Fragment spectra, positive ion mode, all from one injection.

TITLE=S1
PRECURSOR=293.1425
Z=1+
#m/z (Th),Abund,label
67.0539,0.211,C5H7+
69.0695,0.074,C5H9+
79.0538,0.171,C6H7+
81.0695,0.224,C6H9+
83.0487,0.146,C5H7O+
91.0538,0.133,C7H7+
93.0695,0.301,C7H9+
95.0851,1.000,C7H11+
105.0695,0.164,C8H9+
107.0851,0.194,C8H11+
109.1009,0.050,C8H13+
119.0851,0.130,C9H11+
121.1007,0.073,C9H13+
135.1164,0.133,C10H15+
141.0540,0.057,C7H9O3+
147.1164,0.138,C11H15+
149.0958,0.051,C10H13O+
175.1113,0.097,C12H15O+
177.0940,0.130,C8H17O2S+
193.1220,0.238,C12H17O2+
211.1328,0.064,C12H19O3+ (loss of CH6O2S)
275.1312,0.340,C13H23O4S+ (loss of H2O)
Call: Best formula C13H24O5S as [M+H]+; not identified further. Eluted at 178 s.

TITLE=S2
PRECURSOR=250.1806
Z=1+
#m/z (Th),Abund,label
58.0649,0.133,C3H8N+
91.0540,1.000,C7H7+
158.1175,0.176,C8H16NO2+ (loss of C7H8)
250.1806,0.089,C15H24NO2+ precursor
Call: Ion C15H24NO2+, likely [M]+ of C15H24NO2; structure open. Eluted at 195 s.
Candidates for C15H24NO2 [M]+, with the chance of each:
  C[N+](C)(CCCCCC(=O)O)Cc1ccccc1 (in silico), p=23%
  none of these, p=77%

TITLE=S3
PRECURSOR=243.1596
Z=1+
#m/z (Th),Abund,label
55.0542,0.124,C4H7+
57.0698,0.145,C4H9+
67.0541,0.508,C5H7+
69.0698,0.079,C5H9+
79.0541,0.044,C6H7+
81.0698,0.124,C6H9+
83.0491,0.093,C5H7O+
83.0855,0.045,C6H11+
93.0699,0.040,C7H9+
95.0855,0.052,C7H11+
107.0855,0.062,C8H11+
109.1012,1.000,C8H13+
Call: Ion C13H23O4+, likely [M+H]+ of C13H22O4; structure open. Eluted at 219 s.

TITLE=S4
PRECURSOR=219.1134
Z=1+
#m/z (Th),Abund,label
65.0853,0.047,
66.9722,0.041,
72.0442,0.049,C3H6NO+
91.0541,0.103,C7H7+
93.0701,0.053,C7H9+
105.0702,0.083,C8H9+
120.0808,1.000,C8H10N+ (loss of C4H5NO2)
146.0974,0.107,
203.1441,0.081,
213.1181,0.052,
Call: Ion formula C12H15N2O2+; adduct and structure open. Class: Carboxylic acids and derivatives. Eluted at 199 s.
Candidates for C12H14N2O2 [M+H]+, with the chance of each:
  Cyclo(L-Phe-Ala), CC1NC(=O)C(Cc2ccccc2)NC1=O, p=46%
  none of these, p=54%

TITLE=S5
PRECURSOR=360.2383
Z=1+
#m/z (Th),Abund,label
73.0283,0.070,C3H5O2+
76.0756,0.063,C3H10NO+
81.0698,0.088,C6H9+
84.0807,0.083,C5H10N+
116.1069,1.000,C6H14NO+
123.1168,0.231,C9H15+
142.1226,0.046,C8H16NO+
145.0495,0.046,C6H9O4+
159.0653,0.052,C7H11O4+
216.1233,0.168,C10H18NO4+
360.2383,0.078,C18H34NO6+ precursor
Call: Ion C18H34NO6+, likely [M+H]+ of C18H33NO6; structure open. Eluted at 176 s.

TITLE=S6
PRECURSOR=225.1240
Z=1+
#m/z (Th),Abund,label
55.0542,0.046,C4H7+
69.0697,0.044,C5H9+
84.0443,1.000,C4H6NO+
86.0963,0.989,C5H12N+
109.1010,0.048,C8H13+
197.1281,0.067,C10H17N2O2+ (loss of CO)
Call: Ion formula C11H17N2O3+; adduct and structure open. Eluted at 155 s.
Candidates, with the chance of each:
  Pyroglutamylleucine, CC(C)CC(NC(=O)C1CCC(=O)N1)C(=O)O as [M+H-H2O]+, p=14%
  CC(C)CC1NC(=O)C(CCC(=O)O)NC1=O as [M+H-H2O]+, p=13%
  CC(C)CC1NC(=O)C2CC(=O)CN2C1=O as [M+H]+ (in silico), p=3%
  none of these, p=70%

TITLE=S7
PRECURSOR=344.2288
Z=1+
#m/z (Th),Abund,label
89.0596,1.000,C4H9O2+ (*CCOCCO)
133.0860,0.371,C6H13O3+ (*CCOCCOCCO)
177.1117,0.049,C8H17O4+ (*CCOCCOCCOCCO)
229.0160,0.153,
Call: C14H30O8, seen as [M+NH4]+; assigned to heptaethylene glycol, OCCOCCOCCOCCOCCOCCOCCO. Eluted at 181 s.
Candidates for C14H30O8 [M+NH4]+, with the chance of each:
  heptaethylene glycol, OCCOCCOCCOCCOCCOCCOCCO, p=97%
  none of these, p=3%

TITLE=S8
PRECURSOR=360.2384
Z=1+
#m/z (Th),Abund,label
62.0600,0.141,C2H8NO+
81.0698,0.079,C6H9+
84.0807,0.074,C5H10N+
99.0439,0.096,C5H7O2+
102.0912,1.000,C5H12NO+
123.1167,0.182,C9H15+
146.1175,0.392,C7H16NO2+
159.0652,0.398,C7H11O4+
360.2380,0.129,C18H34NO6+ precursor
Call: Ion formula C18H34NO6+; adduct and structure open. Eluted at 206 s.

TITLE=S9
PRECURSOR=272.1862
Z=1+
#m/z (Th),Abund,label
58.0648,1.000,C3H8N+
81.0695,0.105,C6H9+
84.0803,0.059,C5H10N+
115.0385,0.056,C5H7O3+
123.1163,0.185,C9H15+
272.1856,0.059,C14H26NO4+ precursor
Call: Ion formula C14H26NO4+; adduct and structure open. Class: Fatty Acyls. Eluted at 195 s.

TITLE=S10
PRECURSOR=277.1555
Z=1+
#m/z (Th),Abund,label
72.0443,0.053,C3H6NO+
86.0963,0.257,C5H12N+
91.0542,0.055,C7H7+
107.0491,0.428,C7H7O+
114.0914,0.064,C6H12NO+
119.0491,0.092,C8H7O+
121.0647,0.059,C8H9O+
136.0758,1.000,C8H10NO+
171.1132,0.123,C8H15N2O2+
204.1386,0.053,C13H18NO+ (loss of C2H3NO2)
Call: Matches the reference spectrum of Cyclo(Tyr-Leu). Formula C15H20N2O3, ion [M+H]+, structure CC(C)CC1NC(=O)C(Cc2ccc(O)cc2)NC1=O. Isomers are not excluded. Eluted at 211 s.

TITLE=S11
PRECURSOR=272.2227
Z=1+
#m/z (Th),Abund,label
76.0754,0.066,C3H10NO+
81.0697,0.167,C6H9+
84.0807,0.107,C5H10N+
116.1070,1.000,C6H14NO+
123.1168,0.292,C9H15+
272.2213,0.072,C15H30NO3+ precursor
Call: Ion C15H30NO3+, likely [M+H]+ of C15H29NO3; structure open. Eluted at 224 s.

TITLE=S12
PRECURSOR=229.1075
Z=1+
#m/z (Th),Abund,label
55.0179,0.282,C3H3O+
67.0542,0.761,C5H7+
71.0491,0.288,C4H7O+
79.0542,0.651,C6H7+
81.0699,0.793,C6H9+
91.0542,0.567,C7H7+
93.0699,0.613,C7H9+
95.0491,1.000,C6H7O+
95.0855,0.242,C7H11+
97.0648,0.511,C6H9O+
99.0441,0.244,C5H7O2+
105.0699,0.231,C8H9+
107.0855,0.212,C8H11+
109.0648,0.731,C7H9O+
119.0855,0.409,C9H11+
121.0648,0.225,C8H9O+
123.0805,0.287,C8H11O+
135.0804,0.247,C9H11O+ (loss of C2H6O4)
143.0339,0.433,C6H7O4+ (loss of C5H10O)
147.0805,0.213,C10H11O+ (loss of CH6O4)
153.0546,0.601,C8H9O3+ (loss of C3H8O2)
211.0967,0.521,C11H15O4+ (loss of H2O)
Call: Ion C11H17O5+, likely [M+H]+ of C11H16O5; structure open. Eluted at 201 s.

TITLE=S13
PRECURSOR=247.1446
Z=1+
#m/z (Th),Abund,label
91.0544,0.069,C7H7+
96.0681,0.043,
103.0543,0.091,C8H7+
121.0647,0.255,C8H9O+
160.1114,0.082,C11H14N+ (loss of C3H5NO2)
170.0970,0.143,C12H12N+ (loss of C2H7NO2)
187.1233,1.000,C12H15N2+ (loss of C2H4O2)
247.1451,0.399,C14H19N2O2+ precursor
Call: Ion formula C14H19N2O2+; adduct and structure open. Eluted at 224 s.

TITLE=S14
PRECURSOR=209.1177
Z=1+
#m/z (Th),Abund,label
55.0542,0.174,C4H7+
67.0541,0.154,C5H7+
69.0697,0.071,C5H9+
70.0650,0.095,
71.0490,0.101,C4H7O+
79.0541,0.314,C6H7+
81.0697,0.220,C6H9+
91.0541,0.406,C7H7+
93.0698,1.000,C7H9+
95.0490,0.118,C6H7O+
95.0854,0.280,C7H11+
105.0698,0.386,C8H9+
107.0492,0.092,C7H7O+
107.0854,0.210,C8H11+
117.0545,0.081,
117.0700,0.104,C9H9+ (loss of C3H8O3)
119.0855,0.275,C9H11+ (loss of C3H6O3)
121.1012,0.127,C9H13+ (loss of C3H4O3)
133.1010,0.101,C10H13+ (loss of C2H4O3)
145.1013,0.249,
147.1173,0.069,
209.1181,0.138,C12H17O3+ precursor
Call: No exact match. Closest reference: Dihydrojasmonic Acid, CCCCCC1C(=O)CCC1CC(=O)O ([M+H-2H2O]+ 177.1274), shifted by +31.9898 (+O2). Ion formula C12H17O3+. Most simply two more oxygens, position undetermined. The link is tentative. Eluted at 223 s.

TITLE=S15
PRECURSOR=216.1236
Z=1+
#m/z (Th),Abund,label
55.0542,0.130,C4H7+
56.0494,0.261,C3H6N+
58.0650,0.118,C3H8N+
67.0541,0.184,C5H7+
69.0695,0.053,C5H9+
72.0079,0.064,C2H2NO2+
72.0806,0.113,C4H10N+
73.0650,0.089,C4H9O+
74.0598,0.151,C3H8NO+
81.0699,0.195,C6H9+
83.0494,0.047,C5H7O+
84.0807,0.091,C5H10N+
86.0962,0.085,C5H12N+
87.0436,0.063,C4H7O2+
93.0698,0.141,C7H9+
95.0855,0.748,C7H11+
100.0392,0.105,C4H6NO2+
105.0698,0.484,C8H9+
114.0549,0.091,C5H8NO2+
121.0651,0.090,C8H9O+ (loss of C2H9NO3)
123.0805,1.000,C8H11O+ (loss of C2H7NO3)
155.1063,0.075,C9H15O2+ (loss of CH3NO2)
Call: Ion formula C10H18NO4+; adduct and structure open. Eluted at 179 s.

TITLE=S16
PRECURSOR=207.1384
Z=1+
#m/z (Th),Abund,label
55.0540,0.353,C4H7+
67.0539,0.850,C5H7+
79.0539,0.404,C6H7+
81.0695,0.486,C6H9+
83.0488,0.363,C5H7O+
91.0539,0.757,C7H7+
93.0695,0.721,C7H9+
95.0488,0.251,C6H7O+
95.0852,0.350,C7H11+
105.0695,1.000,C8H9+
107.0852,0.834,C8H11+
109.0645,0.172,C7H9O+ (loss of C6H10O)
113.0594,0.256,C6H9O2+ (loss of C7H10)
117.0695,0.180,C9H9+ (loss of C4H10O2)
119.0852,0.732,C9H11+ (loss of C4H8O2)
131.0852,0.363,C10H11+ (loss of C3H8O2)
133.1009,0.716,C10H13+ (loss of C3H6O2)
143.0853,0.202,C11H11+ (loss of C2H8O2)
145.1009,0.344,C11H13+ (loss of C2H6O2)
147.0802,0.190,C10H11O+ (loss of C3H8O)
159.1168,0.154,C12H15+ (loss of CH4O2)
207.1380,0.526,C13H19O2+ precursor
Call: Ion formula C13H19O2+; adduct and structure open. Eluted at 219 s.

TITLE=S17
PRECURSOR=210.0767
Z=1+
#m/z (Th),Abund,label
93.0699,0.056,C7H9+
94.0732,0.073,
107.0490,0.196,C7H7O+
120.0443,0.264,C7H6NO+ (loss of C3H6O3)
121.0284,1.000,C7H5O2+ (loss of C3H7NO2)
162.0551,0.602,C9H8NO2+ (loss of CH4O2)
192.0658,0.576,C10H10NO3+ (loss of H2O)
210.0765,0.108,C10H12NO4+ precursor
Call: Ion C10H12NO4+, likely [M+H]+ of C10H11NO4; structure open. Eluted at 223 s.
Candidates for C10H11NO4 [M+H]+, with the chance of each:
  Oc1ccccc1C1=NC(C(O)O)CO1 (in silico), p=9%
  5-amino-1-(furan-2-yl)-6-hydroxyhex-1-ene-3,4-dione, NC(CO)C(=O)C(=O)C=Cc1ccco1, p=3%
  none of these, p=88%

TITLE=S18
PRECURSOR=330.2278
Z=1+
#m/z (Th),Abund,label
76.0753,0.070,C3H10NO+
81.0695,0.114,C6H9+
84.0804,0.082,C5H10N+
115.0386,0.066,C5H7O3+
116.1066,1.000,C6H14NO+
123.1164,0.267,C9H15+
142.1223,0.045,C8H16NO+
330.2277,0.051,C17H32NO5+ precursor
Call: Ion C17H32NO5+, likely [M+H]+ of C17H31NO5; structure open. Class: Fatty Acyls. Eluted at 222 s.
Candidates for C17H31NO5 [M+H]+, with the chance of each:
  COCCN1C(C)(C)CC(OC(=O)CCCC(=O)O)CC1(C)C (in silico), p=9%
  COCCN1C(C)(C)CC(OC(=O)CCC(=O)OC)CC1(C)C (in silico), p=6%
  none of these, p=85%

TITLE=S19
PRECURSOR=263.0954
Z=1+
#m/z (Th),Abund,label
55.0542,0.416,C4H7+
65.0055,0.044,CH5OS+
71.0490,0.068,C4H7O+
83.0491,0.103,C5H7O+
99.0439,0.068,C5H7O2+
101.0596,0.292,C5H9O2+
117.0546,0.051,C5H9O3+
119.0525,1.000,C5H11OS+
147.0476,0.887,C6H11O2S+
199.0965,0.054,C10H15O4+ (loss of CH4OS)
Call: Formula C11H18O5S ([M+H]+), rings plus double bonds: 3. No structure assigned. Eluted at 173 s.

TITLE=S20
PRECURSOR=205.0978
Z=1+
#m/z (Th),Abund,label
91.0541,0.169,C7H7+
103.0542,0.117,C8H7+
114.0424,0.090,
120.0808,1.000,C8H10N+ (loss of C3H3NO2)
131.0493,0.078,C9H7O+ (loss of C2H6N2O)
132.0808,0.164,C9H10N+ (loss of C2H3NO2)
Call: Ion C11H13N2O2+, likely [M+H]+ of C11H12N2O2; structure open. Eluted at 174 s.
Candidates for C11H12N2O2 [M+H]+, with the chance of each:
  O=C1CNC(=O)C(Cc2ccccc2)N1, p=44%
  none of these, p=56%

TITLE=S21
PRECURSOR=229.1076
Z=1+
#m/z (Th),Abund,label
55.0179,0.280,C3H3O+
67.0542,0.743,C5H7+
69.0698,0.209,C5H9+
71.0491,0.297,C4H7O+
79.0542,0.677,C6H7+
81.0698,0.810,C6H9+
91.0542,0.577,C7H7+
93.0699,0.611,C7H9+
95.0491,1.000,C6H7O+
95.0855,0.233,C7H11+
97.0647,0.505,C6H9O+
99.0440,0.251,C5H7O2+
105.0698,0.237,C8H9+
107.0855,0.245,C8H11+
109.0647,0.775,C7H9O+
119.0855,0.368,C9H11+
121.0647,0.218,C8H9O+
123.0804,0.283,C8H11O+
135.0803,0.261,C9H11O+ (loss of C2H6O4)
143.0338,0.449,C6H7O4+ (loss of C5H10O)
153.0546,0.618,C8H9O3+ (loss of C3H8O2)
211.0966,0.564,C11H15O4+ (loss of H2O)
Call: Ion C11H17O5+, likely [M+H]+ of C11H16O5; structure open. Eluted at 153 s.

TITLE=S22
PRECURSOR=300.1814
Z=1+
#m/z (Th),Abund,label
69.0696,0.325,C5H9+
81.0696,0.130,C6H9+
83.0726,0.055,
86.0598,0.884,C4H8NO+
97.0645,0.073,C6H9O+
100.0754,0.738,C5H10NO+
112.0755,0.229,C6H10NO+
115.0388,0.072,C5H7O3+
123.1166,0.160,C9H15+
139.1114,0.041,C9H15O+
168.1384,1.000,C10H18NO+
176.0919,0.143,C7H14NO4+
Call: Ion formula C15H26NO5+; adduct and structure open. Eluted at 224 s.

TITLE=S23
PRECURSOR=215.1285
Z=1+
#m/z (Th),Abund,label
55.0542,0.433,C4H7+
67.0541,0.217,C5H7+
69.0697,0.058,C5H9+
71.0490,0.055,C4H7O+
79.0541,0.271,C6H7+
81.0697,1.000,C6H9+
83.0490,0.519,C5H7O+
91.0541,0.118,C7H7+
93.0697,0.281,C7H9+
95.0490,0.051,C6H7O+
95.0854,0.104,C7H11+
97.0647,0.069,C6H9O+
99.0439,0.048,C5H7O2+
99.0803,0.115,C6H11O+
105.0698,0.097,C8H9+
107.0855,0.130,C8H11+
109.1012,0.055,C8H13+
121.1011,0.067,C9H13+ (loss of C2H6O4)
127.0390,0.084,C6H7O3+ (loss of C5H12O)
133.1013,0.086,C10H13+ (loss of CH6O4)
Call: Ion C11H19O4+, likely [M+H]+ of C11H18O4; structure open. Eluted at 157 s.

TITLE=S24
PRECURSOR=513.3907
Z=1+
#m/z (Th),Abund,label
84.0806,0.061,C5H10N+
116.1070,1.000,C6H14NO+
123.1170,0.117,C9H15+
142.1231,0.056,C8H16NO+
198.1866,0.058,
513.3917,0.210,C28H53N2O6+ precursor
Call: Ion formula C28H53N2O6+; adduct and structure open. Eluted at 194 s.

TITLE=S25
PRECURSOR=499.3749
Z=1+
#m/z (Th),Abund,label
84.0807,0.054,C5H10N+
102.0912,0.708,C5H12NO+
116.1070,1.000,C6H14NO+
123.1169,0.141,C9H15+
142.1229,0.052,C8H16NO+
184.1691,0.042,C11H22NO+
302.1974,0.093,
316.2113,0.053,C16H30NO5+
499.3759,0.360,C27H51N2O6+ precursor
Call: Ion C27H51N2O6+, likely [M+H]+ of C27H50N2O6; structure open. Eluted at 168 s.

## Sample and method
Organism: Streptomyces coelicolor
Mass spectrometer: Orbitrap ID-X
Sample metadata: extract: ethyl acetate; method: Orbitrap ID-X LC-MS/MS
Data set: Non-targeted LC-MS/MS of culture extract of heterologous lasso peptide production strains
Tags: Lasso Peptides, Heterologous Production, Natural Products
